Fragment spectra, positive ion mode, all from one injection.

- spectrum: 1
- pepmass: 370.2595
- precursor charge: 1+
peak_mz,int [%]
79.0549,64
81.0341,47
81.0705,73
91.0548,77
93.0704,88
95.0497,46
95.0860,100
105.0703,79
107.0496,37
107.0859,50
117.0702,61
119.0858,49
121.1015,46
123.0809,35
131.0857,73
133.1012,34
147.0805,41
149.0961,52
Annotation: Composition C20H36NO5+; not identified further. (p = 1.00). Elutes at 5.1 min.
Peaks: m/z 149.0961 C10H13O+; m/z 147.0805 C10H11O+; m/z 133.1012 C10H13+; m/z 131.0857 C10H11+; m/z 123.0809 C8H11O+; m/z 121.1015 C9H13+; m/z 119.0858 C9H11+; m/z 117.0702 C9H9+; m/z 107.0859 C8H11+; m/z 107.0496 C7H7O+; m/z 105.0703 C8H9+; m/z 95.0860 C7H11+; m/z 95.0497 C6H7O+; m/z 93.0704 C7H9+; m/z 91.0548 C7H7+; m/z 81.0705 C6H9+; m/z 81.0341 C5H5O+; m/z 79.0549 C6H7+

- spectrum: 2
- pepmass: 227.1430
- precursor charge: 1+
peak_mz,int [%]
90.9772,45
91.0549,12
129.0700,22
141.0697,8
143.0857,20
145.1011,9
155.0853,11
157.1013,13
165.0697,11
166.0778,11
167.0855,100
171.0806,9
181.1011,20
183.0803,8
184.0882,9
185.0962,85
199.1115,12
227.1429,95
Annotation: Composition C16H19O+; not identified further. (p = 1.00). Elutes at 5.1 min.
Peaks: m/z 227.1429 precursor; m/z 199.1115 C14H15O+ (C2H4 lost); m/z 185.0962 C13H13O+ (C3H6 lost); m/z 183.0803 C13H11O+ (C3H8 lost); m/z 181.1011 C14H13+ (C2H6O lost); m/z 171.0806 C12H11O+ (C4H8 lost); m/z 167.0855 C13H11+ (C3H8O lost); m/z 166.0778 C13H10+•; m/z 165.0697 C13H9+ (C3H10O lost); m/z 157.1013 C12H13+ (C4H6O lost); m/z 155.0853 C12H11+ (C4H8O lost); m/z 145.1011 C11H13+ (C5H6O lost); m/z 143.0857 C11H11+ (C5H8O lost); m/z 141.0697 C11H9+ (C5H10O lost); m/z 129.0700 C10H9+ (C6H10O lost); m/z 91.0549 C7H7+

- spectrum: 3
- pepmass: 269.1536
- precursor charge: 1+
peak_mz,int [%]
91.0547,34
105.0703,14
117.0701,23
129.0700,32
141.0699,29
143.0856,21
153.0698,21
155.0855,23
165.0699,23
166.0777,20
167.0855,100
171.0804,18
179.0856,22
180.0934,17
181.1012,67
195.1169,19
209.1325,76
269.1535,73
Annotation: Composition C18H21O2+; not identified further. (p = 1.00). Elutes at 5.1 min.
Peaks: m/z 269.1535 precursor; m/z 209.1325 C16H17+ (C2H4O2 lost); m/z 195.1169 C15H15+ (C3H6O2 lost); m/z 181.1012 C14H13+ (C4H8O2 lost); m/z 180.0934 C14H12+•; m/z 179.0856 C14H11+ (C4H10O2 lost); m/z 171.0804 C12H11O+ (C6H10O lost); m/z 167.0855 C13H11+; m/z 166.0777 C13H10+•; m/z 165.0699 C13H9+; m/z 155.0855 C12H11+; m/z 153.0698 C12H9+; m/z 143.0856 C11H11+; m/z 141.0699 C11H9+; m/z 129.0700 C10H9+; m/z 117.0701 C9H9+; m/z 105.0703 C8H9+; m/z 91.0547 C7H7+

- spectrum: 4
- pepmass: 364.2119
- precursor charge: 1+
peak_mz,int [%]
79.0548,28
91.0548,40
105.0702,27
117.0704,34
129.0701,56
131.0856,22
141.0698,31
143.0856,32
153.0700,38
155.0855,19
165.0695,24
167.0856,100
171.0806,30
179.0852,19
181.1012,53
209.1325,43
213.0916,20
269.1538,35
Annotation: Ion C20H30NO5+, likely [M+NH4]+ of C20H26O5; structure open. Class: Fatty Acyls. (p = 0.95). Elutes at 5.1 min.
Peaks: m/z 269.1538 C18H21O2+ (C2H9NO3 lost); m/z 181.1012 C14H13+; m/z 179.0852 C14H11+; m/z 171.0806 C12H11O+; m/z 167.0856 C13H11+; m/z 165.0695 C13H9+; m/z 155.0855 C12H11+; m/z 153.0700 C12H9+; m/z 143.0856 C11H11+; m/z 141.0698 C11H9+; m/z 131.0856 C10H11+; m/z 129.0701 C10H9+; m/z 117.0704 C9H9+; m/z 105.0702 C8H9+; m/z 91.0548 C7H7+; m/z 79.0548 C6H7+

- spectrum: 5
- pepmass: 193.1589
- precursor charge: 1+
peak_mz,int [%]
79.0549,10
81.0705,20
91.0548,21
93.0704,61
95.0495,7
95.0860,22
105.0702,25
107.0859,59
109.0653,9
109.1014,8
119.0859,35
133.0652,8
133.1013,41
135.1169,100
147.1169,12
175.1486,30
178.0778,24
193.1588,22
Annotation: Composition C13H21O+; not identified further. (p = 1.00). Elutes at 5.1 min.
Peaks: m/z 193.1588 precursor; m/z 175.1486 C13H19+ (H2O lost); m/z 147.1169 C11H15+ (C2H6O lost); m/z 135.1169 C10H15+ (C3H6O lost); m/z 133.1013 C10H13+ (C3H8O lost); m/z 119.0859 C9H11+ (C4H10O lost); m/z 109.1014 C8H13+ (C5H8O lost); m/z 109.0653 C7H9O+ (C6H12 lost); m/z 107.0859 C8H11+ (C5H10O lost); m/z 105.0702 C8H9+ (C5H12O lost); m/z 95.0860 C7H11+ (C6H10O lost); m/z 95.0495 C6H7O+ (C7H14 lost); m/z 93.0704 C7H9+; m/z 91.0548 C7H7+; m/z 81.0705 C6H9+; m/z 79.0549 C6H7+

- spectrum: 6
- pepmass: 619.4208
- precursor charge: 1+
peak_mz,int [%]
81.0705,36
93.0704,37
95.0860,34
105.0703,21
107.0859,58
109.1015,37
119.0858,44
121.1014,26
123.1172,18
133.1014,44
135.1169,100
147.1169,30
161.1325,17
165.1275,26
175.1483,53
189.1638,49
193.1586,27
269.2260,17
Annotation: Composition C36H59O8+; not identified further. (p = 0.99). Elutes at 5.1 min.
Peaks: m/z 269.2260 C20H29+; m/z 193.1586 C13H21O+; m/z 189.1638 C14H21+; m/z 175.1483 C13H19+; m/z 165.1275 C11H17O+; m/z 161.1325 C12H17+; m/z 147.1169 C11H15+; m/z 135.1169 C10H15+; m/z 133.1014 C10H13+; m/z 123.1172 C9H15+; m/z 121.1014 C9H13+; m/z 119.0858 C9H11+; m/z 109.1015 C8H13+; m/z 107.0859 C8H11+; m/z 105.0703 C8H9+; m/z 95.0860 C7H11+; m/z 93.0704 C7H9+; m/z 81.0705 C6H9+

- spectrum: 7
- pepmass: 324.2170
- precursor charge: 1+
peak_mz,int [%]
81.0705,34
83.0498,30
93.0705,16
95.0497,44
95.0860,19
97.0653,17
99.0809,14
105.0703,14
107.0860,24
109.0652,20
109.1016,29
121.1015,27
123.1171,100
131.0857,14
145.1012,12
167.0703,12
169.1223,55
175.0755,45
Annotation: Composition C18H30NO4+; not identified further. (p = 0.99). Elutes at 5.2 min.
Peaks: m/z 175.0755 C11H11O2+; m/z 169.1223 C10H17O2+; m/z 167.0703 C9H11O3+; m/z 145.1012 C11H13+; m/z 131.0857 C10H11+; m/z 123.1171 C9H15+; m/z 121.1015 C9H13+; m/z 109.1016 C8H13+; m/z 109.0652 C7H9O+; m/z 107.0860 C8H11+; m/z 105.0703 C8H9+; m/z 99.0809 C6H11O+; m/z 97.0653 C6H9O+; m/z 95.0860 C7H11+; m/z 95.0497 C6H7O+; m/z 93.0705 C7H9+; m/z 83.0498 C5H7O+; m/z 81.0705 C6H9+

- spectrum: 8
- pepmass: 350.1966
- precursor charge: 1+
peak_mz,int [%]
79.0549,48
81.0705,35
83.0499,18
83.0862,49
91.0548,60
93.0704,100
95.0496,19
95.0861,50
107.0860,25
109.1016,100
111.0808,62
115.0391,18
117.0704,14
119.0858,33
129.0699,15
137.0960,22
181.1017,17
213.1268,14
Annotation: Ion C19H28NO5+, likely [M+NH4]+ of C19H24O5; structure open. (p = 0.92). Elutes at 5.2 min.
Peaks: m/z 181.1017 C14H13+; m/z 137.0960 C9H13O+; m/z 129.0699 C10H9+; m/z 119.0858 C9H11+; m/z 117.0704 C9H9+; m/z 115.0391 C5H7O3+; m/z 111.0808 C7H11O+; m/z 109.1016 C8H13+; m/z 107.0860 C8H11+; m/z 95.0861 C7H11+; m/z 95.0496 C6H7O+; m/z 93.0704 C7H9+; m/z 91.0548 C7H7+; m/z 83.0862 C6H11+; m/z 83.0499 C5H7O+; m/z 81.0705 C6H9+; m/z 79.0549 C6H7+

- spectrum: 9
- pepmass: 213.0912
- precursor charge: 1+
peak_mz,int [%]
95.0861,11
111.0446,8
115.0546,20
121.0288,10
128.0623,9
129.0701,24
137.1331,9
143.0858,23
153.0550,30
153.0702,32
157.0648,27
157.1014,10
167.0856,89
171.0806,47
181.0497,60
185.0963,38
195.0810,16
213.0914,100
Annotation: Composition C14H13O2+; not identified further. (p = 1.00). Elutes at 5.2 min.
Peaks: m/z 213.0914 precursor; m/z 195.0810 C14H11O+ (H2O lost); m/z 185.0963 C13H13O+ (CO lost); m/z 171.0806 C12H11O+ (C2H2O lost); m/z 167.0856 C13H11+ (CH2O2 lost); m/z 157.1014 C12H13+ (C2O2 lost); m/z 157.0648 C11H9O+ (C3H4O lost); m/z 153.0702 C12H9+ (C2H4O2 lost); m/z 143.0858 C11H11+ (C3H2O2 lost); m/z 129.0701 C10H9+ (C4H4O2 lost); m/z 128.0623 C10H8+•; m/z 121.0288 C7H5O2+ (C7H8 lost); m/z 115.0546 C9H7+ (C5H6O2 lost); m/z 111.0446 C6H7O2+

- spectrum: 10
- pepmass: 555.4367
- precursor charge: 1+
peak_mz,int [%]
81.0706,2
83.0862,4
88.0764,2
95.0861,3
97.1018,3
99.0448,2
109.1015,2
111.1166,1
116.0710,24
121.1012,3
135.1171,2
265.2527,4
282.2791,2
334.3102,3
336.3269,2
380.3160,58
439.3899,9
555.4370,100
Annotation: Composition C31H59N2O6+; not identified further. Class: Carboxylic acids and derivatives. (p = 0.93). Elutes at 5.2 min.
Peaks: m/z 555.4370 precursor; m/z 439.3899 C26H51N2O3+; m/z 380.3160 C23H42NO3+; m/z 334.3102 C22H40NO+; m/z 265.2527 C18H33O+; m/z 135.1171 C10H15+; m/z 121.1012 C9H13+; m/z 116.0710 C5H10NO2+; m/z 97.1018 C7H13+; m/z 95.0861 C7H11+; m/z 83.0862 C6H11+; m/z 81.0706 C6H9+

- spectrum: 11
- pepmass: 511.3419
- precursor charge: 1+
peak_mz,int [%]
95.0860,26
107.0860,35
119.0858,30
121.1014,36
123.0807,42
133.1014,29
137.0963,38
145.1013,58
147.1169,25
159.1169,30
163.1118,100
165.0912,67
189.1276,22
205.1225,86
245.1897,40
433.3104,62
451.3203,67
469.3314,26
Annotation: Composition C32H47O5+; not identified further. (p = 1.00). Elutes at 5.2 min.
Peaks: m/z 469.3314 C30H45O4+ (C2H2O lost); m/z 451.3203 C30H43O3+ (C2H4O2 lost); m/z 433.3104 C30H41O2+ (C2H6O3 lost); m/z 245.1897 C17H25O+; m/z 205.1225 C13H17O2+; m/z 189.1276 C13H17O+; m/z 165.0912 C10H13O2+; m/z 163.1118 C11H15O+; m/z 159.1169 C12H15+; m/z 147.1169 C11H15+; m/z 145.1013 C11H13+; m/z 137.0963 C9H13O+; m/z 133.1014 C10H13+; m/z 123.0807 C8H11O+; m/z 121.1014 C9H13+; m/z 119.0858 C9H11+; m/z 107.0860 C8H11+; m/z 95.0860 C7H11+

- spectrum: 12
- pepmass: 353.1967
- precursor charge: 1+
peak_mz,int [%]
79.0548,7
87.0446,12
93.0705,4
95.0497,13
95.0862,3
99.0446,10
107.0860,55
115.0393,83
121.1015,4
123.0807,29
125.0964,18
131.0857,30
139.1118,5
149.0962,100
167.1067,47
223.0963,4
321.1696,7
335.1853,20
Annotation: Ion formula probably C19H29O6+. (p = 0.78). Elutes at 5.2 min.
Peaks: m/z 335.1853 C19H27O5+ (H2O lost); m/z 321.1696 C18H25O5+ (CH4O lost); m/z 167.1067 C10H15O2+; m/z 149.0962 C10H13O+; m/z 139.1118 C9H15O+; m/z 131.0857 C10H11+; m/z 125.0964 C8H13O+; m/z 123.0807 C8H11O+; m/z 121.1015 C9H13+; m/z 115.0393 C5H7O3+; m/z 107.0860 C8H11+; m/z 99.0446 C5H7O2+; m/z 95.0497 C6H7O+; m/z 87.0446 C4H7O2+; m/z 79.0548 C6H7+

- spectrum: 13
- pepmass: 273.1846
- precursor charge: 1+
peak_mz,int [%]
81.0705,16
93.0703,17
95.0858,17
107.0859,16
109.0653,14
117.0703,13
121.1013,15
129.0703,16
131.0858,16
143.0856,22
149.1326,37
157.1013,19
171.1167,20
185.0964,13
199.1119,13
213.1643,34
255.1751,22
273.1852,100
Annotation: Composition C18H25O2+; not identified further. (p = 1.00). Elutes at 5.4 min.
Peaks: m/z 273.1852 precursor; m/z 255.1751 C18H23O+ (H2O lost); m/z 213.1643 C16H21+ (C2H4O2 lost); m/z 199.1119 C14H15O+ (C4H10O lost); m/z 185.0964 C13H13O+ (C5H12O lost); m/z 171.1167 C13H15+; m/z 157.1013 C12H13+; m/z 149.1326 C11H17+; m/z 143.0856 C11H11+; m/z 131.0858 C10H11+; m/z 129.0703 C10H9+; m/z 121.1013 C9H13+; m/z 117.0703 C9H9+; m/z 109.0653 C7H9O+; m/z 107.0859 C8H11+; m/z 95.0858 C7H11+; m/z 93.0703 C7H9+; m/z 81.0705 C6H9+

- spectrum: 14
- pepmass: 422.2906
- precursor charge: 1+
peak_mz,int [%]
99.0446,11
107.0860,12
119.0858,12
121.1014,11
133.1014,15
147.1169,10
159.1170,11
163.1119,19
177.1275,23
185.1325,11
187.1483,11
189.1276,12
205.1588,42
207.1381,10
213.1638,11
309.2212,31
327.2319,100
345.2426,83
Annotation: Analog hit: 2(3H)-Furanone, 5-[4-[1-(acetyloxy)-4-oxo-5-[(2Z)-2-penten-1-yl]-2-cyclopenten-1-yl]butyl]dihydro- | CCC=CCC1C(=O)C=CC1(CCCCC1CCC(=O)O1)OC(C)=O | [M+NH4]+ | delta +56.0626 | +C4H8. Likely C24H36O5, observed as [M+NH4]+. The link is tentative. Elutes at 5.4 min.
Peaks: m/z 345.2426 C22H33O3+ (C2H7NO2 lost); m/z 327.2319 C22H31O2+ (C2H9NO3 lost); m/z 309.2212 C22H29O+; m/z 213.1638 C16H21+; m/z 205.1588 C14H21O+; m/z 189.1276 C13H17O+; m/z 187.1483 C14H19+; m/z 185.1325 C14H17+; m/z 177.1275 C12H17O+; m/z 163.1119 C11H15O+; m/z 159.1170 C12H15+; m/z 147.1169 C11H15+; m/z 133.1014 C10H13+; m/z 119.0858 C9H11+; m/z 107.0860 C8H11+

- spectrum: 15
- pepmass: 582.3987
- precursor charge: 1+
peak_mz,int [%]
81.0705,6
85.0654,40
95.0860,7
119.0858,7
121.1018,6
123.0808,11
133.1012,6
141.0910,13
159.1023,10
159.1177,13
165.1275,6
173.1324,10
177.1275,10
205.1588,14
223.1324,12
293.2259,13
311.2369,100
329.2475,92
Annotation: Ion C32H56NO8+, likely [M+NH4]+ of C32H52O8; structure open. (p = 0.93). Elutes at 5.4 min.
Peaks: m/z 329.2475 C22H33O2+; m/z 311.2369 C22H31O+; m/z 293.2259 C22H29+; m/z 223.1324 C13H19O3+; m/z 205.1588 C14H21O+; m/z 177.1275 C12H17O+; m/z 173.1324 C13H17+; m/z 165.1275 C11H17O+; m/z 159.1177 C12H15+; m/z 159.1023 C8H15O3+; m/z 141.0910 C8H13O2+; m/z 133.1012 C10H13+; m/z 123.0808 C8H11O+; m/z 121.1018 C9H13+; m/z 119.0858 C9H11+; m/z 95.0860 C7H11+; m/z 85.0654 C5H9O+; m/z 81.0705 C6H9+

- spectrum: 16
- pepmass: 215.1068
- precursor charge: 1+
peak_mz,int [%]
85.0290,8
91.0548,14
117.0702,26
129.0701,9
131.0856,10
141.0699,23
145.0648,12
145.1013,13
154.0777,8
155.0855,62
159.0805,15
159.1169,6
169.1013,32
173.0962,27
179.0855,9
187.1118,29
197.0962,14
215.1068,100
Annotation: Composition C14H15O2+; not identified further. (p = 1.00). Elutes at 5.4 min.
Peaks: m/z 215.1068 precursor; m/z 197.0962 C14H13O+ (H2O lost); m/z 187.1118 C13H15O+ (CO lost); m/z 179.0855 C14H11+ (2 H2O lost); m/z 173.0962 C12H13O+ (C2H2O lost); m/z 169.1013 C13H13+ (CH2O2 lost); m/z 159.1169 C12H15+ (C2O2 lost); m/z 159.0805 C11H11O+ (C3H4O lost); m/z 155.0855 C12H11+ (C2H4O2 lost); m/z 154.0777 C12H10+•; m/z 145.1013 C11H13+ (C3H2O2 lost); m/z 145.0648 C10H9O+ (C4H6O lost); m/z 141.0699 C11H9+ (C3H6O2 lost); m/z 131.0856 C10H11+ (C4H4O2 lost); m/z 129.0701 C10H9+ (C4H6O2 lost); m/z 117.0702 C9H9+ (C5H6O2 lost); m/z 91.0548 C7H7+; m/z 85.0290 C4H5O2+

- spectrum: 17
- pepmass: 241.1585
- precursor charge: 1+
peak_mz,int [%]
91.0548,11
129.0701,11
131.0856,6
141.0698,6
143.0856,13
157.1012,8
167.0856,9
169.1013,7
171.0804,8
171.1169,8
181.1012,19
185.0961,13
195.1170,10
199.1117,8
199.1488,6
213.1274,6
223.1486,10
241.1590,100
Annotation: Composition C17H21O+; not identified further. (p = 1.00). Elutes at 5.4 min.
Peaks: m/z 241.1590 precursor; m/z 223.1486 C17H19+ (H2O lost); m/z 213.1274 C15H17O+ (C2H4 lost); m/z 199.1488 C15H19+ (C2H2O lost); m/z 199.1117 C14H15O+ (C3H6 lost); m/z 195.1170 C15H15+ (C2H6O lost); m/z 185.0961 C13H13O+ (C4H8 lost); m/z 181.1012 C14H13+ (C3H8O lost); m/z 171.1169 C13H15+ (C4H6O lost); m/z 171.0804 C12H11O+ (C5H10 lost); m/z 169.1013 C13H13+ (C4H8O lost); m/z 167.0856 C13H11+ (C4H10O lost); m/z 157.1012 C12H13+ (C5H8O lost); m/z 143.0856 C11H11+ (C6H10O lost); m/z 141.0698 C11H9+; m/z 131.0856 C10H11+; m/z 129.0701 C10H9+; m/z 91.0548 C7H7+

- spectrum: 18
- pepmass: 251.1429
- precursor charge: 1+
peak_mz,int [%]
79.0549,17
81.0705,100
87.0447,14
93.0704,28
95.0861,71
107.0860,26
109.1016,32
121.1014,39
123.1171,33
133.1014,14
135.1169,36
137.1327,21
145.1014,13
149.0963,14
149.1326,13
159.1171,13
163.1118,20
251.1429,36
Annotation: Ion formula probably C18H19O+. (p = 0.82). Elutes at 5.5 min.
Peaks: m/z 251.1429 precursor; m/z 163.1118 C11H15O+ (C7H4 lost); m/z 159.1171 C12H15+ (C6H4O lost); m/z 149.0963 C10H13O+; m/z 145.1014 C11H13+; m/z 135.1169 C10H15+; m/z 133.1014 C10H13+; m/z 121.1014 C9H13+; m/z 109.1016 C8H13+; m/z 107.0860 C8H11+; m/z 95.0861 C7H11+; m/z 93.0704 C7H9+; m/z 81.0705 C6H9+; m/z 79.0549 C6H7+

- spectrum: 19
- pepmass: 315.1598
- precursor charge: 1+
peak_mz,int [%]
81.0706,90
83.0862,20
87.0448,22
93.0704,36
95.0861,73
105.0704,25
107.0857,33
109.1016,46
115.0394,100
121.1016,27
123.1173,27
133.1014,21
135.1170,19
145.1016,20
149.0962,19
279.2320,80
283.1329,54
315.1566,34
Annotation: Composition C19H23O4+; not identified further. (p = 0.99). Elutes at 5.5 min.
Peaks: m/z 315.1566 precursor; m/z 283.1329 C18H19O3+ (CH4O lost); m/z 149.0962 C10H13O+; m/z 145.1016 C11H13+; m/z 135.1170 C10H15+; m/z 133.1014 C10H13+; m/z 123.1173 C9H15+; m/z 121.1016 C9H13+; m/z 115.0394 C5H7O3+; m/z 109.1016 C8H13+; m/z 107.0857 C8H11+; m/z 105.0704 C8H9+; m/z 95.0861 C7H11+; m/z 93.0704 C7H9+; m/z 87.0448 C4H7O2+; m/z 83.0862 C6H11+; m/z 81.0706 C6H9+

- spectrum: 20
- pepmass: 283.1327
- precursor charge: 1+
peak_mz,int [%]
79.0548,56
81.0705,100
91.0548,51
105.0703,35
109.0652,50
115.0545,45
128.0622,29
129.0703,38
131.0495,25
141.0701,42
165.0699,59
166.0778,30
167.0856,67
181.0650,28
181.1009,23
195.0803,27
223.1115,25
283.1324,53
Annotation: Composition C18H19O3+; not identified further. (p = 0.99) May be an in-source fragment of scan 19. Elutes at 5.5 min.
Peaks: m/z 283.1324 precursor; m/z 223.1115 C16H15O+ (C2H4O2 lost); m/z 195.0803 C14H11O+ (C4H8O2 lost); m/z 181.1009 C14H13+; m/z 181.0650 C13H9O+; m/z 167.0856 C13H11+; m/z 166.0778 C13H10+•; m/z 165.0699 C13H9+; m/z 141.0701 C11H9+; m/z 131.0495 C9H7O+; m/z 129.0703 C10H9+; m/z 128.0622 C10H8+•; m/z 115.0545 C9H7+; m/z 109.0652 C7H9O+; m/z 105.0703 C8H9+; m/z 91.0548 C7H7+; m/z 81.0705 C6H9+; m/z 79.0548 C6H7+

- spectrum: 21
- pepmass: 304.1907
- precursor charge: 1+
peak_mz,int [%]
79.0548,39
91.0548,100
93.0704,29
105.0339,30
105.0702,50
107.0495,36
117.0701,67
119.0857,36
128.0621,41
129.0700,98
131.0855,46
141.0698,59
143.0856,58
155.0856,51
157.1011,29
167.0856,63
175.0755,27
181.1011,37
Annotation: Ion C18H26NO3+, likely [M+NH4]+ of C18H22O3; structure open. (p = 0.97). Elutes at 5.6 min.
Peaks: m/z 175.0755 C11H11O2+; m/z 167.0856 C13H11+; m/z 157.1011 C12H13+; m/z 155.0856 C12H11+; m/z 143.0856 C11H11+; m/z 141.0698 C11H9+; m/z 131.0855 C10H11+; m/z 129.0700 C10H9+; m/z 128.0621 C10H8+•; m/z 119.0857 C9H11+; m/z 117.0701 C9H9+; m/z 107.0495 C7H7O+; m/z 105.0702 C8H9+; m/z 105.0339 C7H5O+; m/z 93.0704 C7H9+; m/z 91.0548 C7H7+; m/z 79.0548 C6H7+

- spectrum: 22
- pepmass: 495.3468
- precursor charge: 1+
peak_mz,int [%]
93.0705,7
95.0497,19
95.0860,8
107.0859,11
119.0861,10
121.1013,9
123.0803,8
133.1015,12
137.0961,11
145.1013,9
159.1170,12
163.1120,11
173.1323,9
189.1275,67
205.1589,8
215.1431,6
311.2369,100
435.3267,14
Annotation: Composition C32H47O4+; not identified further. (p = 0.99). Elutes at 5.6 min.
Peaks: m/z 435.3267 C30H43O2+ (C2H4O2 lost); m/z 311.2369 C22H31O+; m/z 215.1431 C15H19O+; m/z 205.1589 C14H21O+; m/z 189.1275 C13H17O+; m/z 173.1323 C13H17+; m/z 163.1120 C11H15O+; m/z 159.1170 C12H15+; m/z 145.1013 C11H13+; m/z 137.0961 C9H13O+; m/z 133.1015 C10H13+; m/z 123.0803 C8H11O+; m/z 121.1013 C9H13+; m/z 119.0861 C9H11+; m/z 107.0859 C8H11+; m/z 95.0860 C7H11+; m/z 95.0497 C6H7O+; m/z 93.0705 C7H9+

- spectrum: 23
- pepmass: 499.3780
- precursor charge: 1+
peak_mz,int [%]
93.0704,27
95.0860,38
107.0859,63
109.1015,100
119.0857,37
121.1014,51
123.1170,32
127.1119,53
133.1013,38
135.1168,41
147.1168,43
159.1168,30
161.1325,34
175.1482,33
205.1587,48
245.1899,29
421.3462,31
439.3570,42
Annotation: Composition C32H51O4+; not identified further. Class: Prenol lipids. (p = 1.00). Elutes at 5.7 min.
Peaks: m/z 439.3570 C30H47O2+ (C2H4O2 lost); m/z 421.3462 C30H45O+ (C2H6O3 lost); m/z 245.1899 C17H25O+; m/z 205.1587 C14H21O+; m/z 175.1482 C13H19+; m/z 161.1325 C12H17+; m/z 159.1168 C12H15+; m/z 147.1168 C11H15+; m/z 135.1168 C10H15+; m/z 133.1013 C10H13+; m/z 127.1119 C8H15O+; m/z 123.1170 C9H15+; m/z 121.1014 C9H13+; m/z 119.0857 C9H11+; m/z 109.1015 C8H13+; m/z 107.0859 C8H11+; m/z 95.0860 C7H11+; m/z 93.0704 C7H9+

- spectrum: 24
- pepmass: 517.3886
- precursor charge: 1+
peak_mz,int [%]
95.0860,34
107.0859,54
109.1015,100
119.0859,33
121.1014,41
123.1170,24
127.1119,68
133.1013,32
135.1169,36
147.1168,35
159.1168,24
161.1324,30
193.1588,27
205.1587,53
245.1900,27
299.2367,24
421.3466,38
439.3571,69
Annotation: Ion formula probably C32H53O5+. (p = 0.77). Elutes at 5.7 min.
Peaks: m/z 439.3571 C30H47O2+ (C2H6O3 lost); m/z 421.3466 C30H45O+ (C2H8O4 lost); m/z 299.2367 C21H31O+; m/z 245.1900 C17H25O+; m/z 205.1587 C14H21O+; m/z 193.1588 C13H21O+; m/z 161.1324 C12H17+; m/z 159.1168 C12H15+; m/z 147.1168 C11H15+; m/z 135.1169 C10H15+; m/z 133.1013 C10H13+; m/z 127.1119 C8H15O+; m/z 123.1170 C9H15+; m/z 121.1014 C9H13+; m/z 119.0859 C9H11+; m/z 109.1015 C8H13+; m/z 107.0859 C8H11+; m/z 95.0860 C7H11+

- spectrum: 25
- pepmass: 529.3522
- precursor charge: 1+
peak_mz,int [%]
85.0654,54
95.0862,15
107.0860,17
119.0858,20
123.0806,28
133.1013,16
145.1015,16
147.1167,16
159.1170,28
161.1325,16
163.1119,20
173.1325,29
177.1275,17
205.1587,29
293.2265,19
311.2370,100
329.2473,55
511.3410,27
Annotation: Composition C32H49O6+; not identified further. (p = 0.98). Elutes at 5.7 min.
Peaks: m/z 511.3410 C32H47O5+ (H2O lost); m/z 329.2473 C22H33O2+; m/z 311.2370 C22H31O+; m/z 293.2265 C22H29+; m/z 205.1587 C14H21O+; m/z 177.1275 C12H17O+; m/z 173.1325 C13H17+; m/z 163.1119 C11H15O+; m/z 161.1325 C12H17+; m/z 159.1170 C12H15+; m/z 147.1167 C11H15+; m/z 145.1015 C11H13+; m/z 133.1013 C10H13+; m/z 123.0806 C8H11O+; m/z 119.0858 C9H11+; m/z 107.0860 C8H11+; m/z 95.0862 C7H11+; m/z 85.0654 C5H9O+

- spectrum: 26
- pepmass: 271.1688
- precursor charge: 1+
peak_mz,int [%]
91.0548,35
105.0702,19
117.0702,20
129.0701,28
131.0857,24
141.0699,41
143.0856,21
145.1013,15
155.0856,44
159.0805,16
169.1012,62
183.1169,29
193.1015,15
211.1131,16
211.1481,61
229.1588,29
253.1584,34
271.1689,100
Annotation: Composition C18H23O2+; not identified further. (p = 1.00). Elutes at 5.7 min.
Peaks: m/z 271.1689 precursor; m/z 253.1584 C18H21O+ (H2O lost); m/z 229.1588 C16H21O+ (C2H2O lost); m/z 211.1481 C16H19+ (C2H4O2 lost); m/z 211.1131 C15H15O+ (C3H8O lost); m/z 193.1015 C15H13+ (C3H10O2 lost); m/z 183.1169 C14H15+ (C4H8O2 lost); m/z 169.1012 C13H13+; m/z 159.0805 C11H11O+; m/z 155.0856 C12H11+; m/z 145.1013 C11H13+; m/z 143.0856 C11H11+; m/z 141.0699 C11H9+; m/z 131.0857 C10H11+; m/z 129.0701 C10H9+; m/z 117.0702 C9H9+; m/z 105.0702 C8H9+; m/z 91.0548 C7H7+

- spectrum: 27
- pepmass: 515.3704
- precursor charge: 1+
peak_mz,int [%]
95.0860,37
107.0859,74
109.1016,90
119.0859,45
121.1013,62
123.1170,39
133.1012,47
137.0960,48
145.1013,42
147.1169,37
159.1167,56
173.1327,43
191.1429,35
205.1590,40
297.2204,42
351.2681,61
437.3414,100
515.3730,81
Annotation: Ion C32H51O5+, likely [M+H]+ of C32H50O5; structure open. (p = 0.77). Elutes at 5.7 min.
Peaks: m/z 515.3730 precursor; m/z 437.3414 C30H45O2+ (C2H6O3 lost); m/z 351.2681 C25H35O+; m/z 205.1590 C14H21O+; m/z 191.1429 C13H19O+; m/z 173.1327 C13H17+; m/z 159.1167 C12H15+; m/z 147.1169 C11H15+; m/z 145.1013 C11H13+; m/z 137.0960 C9H13O+; m/z 133.1012 C10H13+; m/z 123.1170 C9H15+; m/z 121.1013 C9H13+; m/z 119.0859 C9H11+; m/z 109.1016 C8H13+; m/z 107.0859 C8H11+; m/z 95.0860 C7H11+

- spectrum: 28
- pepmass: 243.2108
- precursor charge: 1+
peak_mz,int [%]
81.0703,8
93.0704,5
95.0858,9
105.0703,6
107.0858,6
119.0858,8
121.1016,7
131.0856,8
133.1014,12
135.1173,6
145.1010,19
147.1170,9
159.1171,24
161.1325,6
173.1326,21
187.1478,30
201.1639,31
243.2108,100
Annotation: Composition C18H27+; not identified further. (p = 1.00). Elutes at 5.7 min.
Peaks: m/z 243.2108 precursor; m/z 201.1639 C15H21+ (C3H6 lost); m/z 187.1478 C14H19+ (C4H8 lost); m/z 173.1326 C13H17+ (C5H10 lost); m/z 161.1325 C12H17+ (C6H10 lost); m/z 159.1171 C12H15+ (C6H12 lost); m/z 147.1170 C11H15+ (C7H12 lost); m/z 145.1010 C11H13+ (C7H14 lost); m/z 135.1173 C10H15+; m/z 133.1014 C10H13+; m/z 131.0856 C10H11+; m/z 121.1016 C9H13+; m/z 119.0858 C9H11+; m/z 107.0858 C8H11+; m/z 105.0703 C8H9+; m/z 95.0858 C7H11+; m/z 93.0704 C7H9+; m/z 81.0703 C6H9+

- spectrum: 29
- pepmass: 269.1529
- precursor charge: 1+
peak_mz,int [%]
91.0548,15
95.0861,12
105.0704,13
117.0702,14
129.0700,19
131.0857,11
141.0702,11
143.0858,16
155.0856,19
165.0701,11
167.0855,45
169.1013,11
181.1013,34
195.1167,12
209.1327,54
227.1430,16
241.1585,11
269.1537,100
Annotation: Composition C18H21O2+; not identified further. (p = 1.00). Elutes at 5.7 min.
Peaks: m/z 269.1537 precursor; m/z 241.1585 C17H21O+ (CO lost); m/z 227.1430 C16H19O+ (C2H2O lost); m/z 209.1327 C16H17+ (C2H4O2 lost); m/z 195.1167 C15H15+ (C3H6O2 lost); m/z 181.1013 C14H13+ (C4H8O2 lost); m/z 169.1013 C13H13+; m/z 167.0855 C13H11+; m/z 165.0701 C13H9+; m/z 155.0856 C12H11+; m/z 143.0858 C11H11+; m/z 141.0702 C11H9+; m/z 131.0857 C10H11+; m/z 129.0700 C10H9+; m/z 117.0702 C9H9+; m/z 105.0704 C8H9+; m/z 95.0861 C7H11+; m/z 91.0548 C7H7+

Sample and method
Species: Stachytarpheta cayennensis
Instrument: Q Exactive
Preparation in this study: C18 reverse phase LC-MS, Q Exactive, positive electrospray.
Sample metadata: method: C18 reverse phase, positive mode, Q Exactive; extract: methanol-water (4:1); latitude and longitude as deposited: 21.64 N, 158.07 W; material: plant
Data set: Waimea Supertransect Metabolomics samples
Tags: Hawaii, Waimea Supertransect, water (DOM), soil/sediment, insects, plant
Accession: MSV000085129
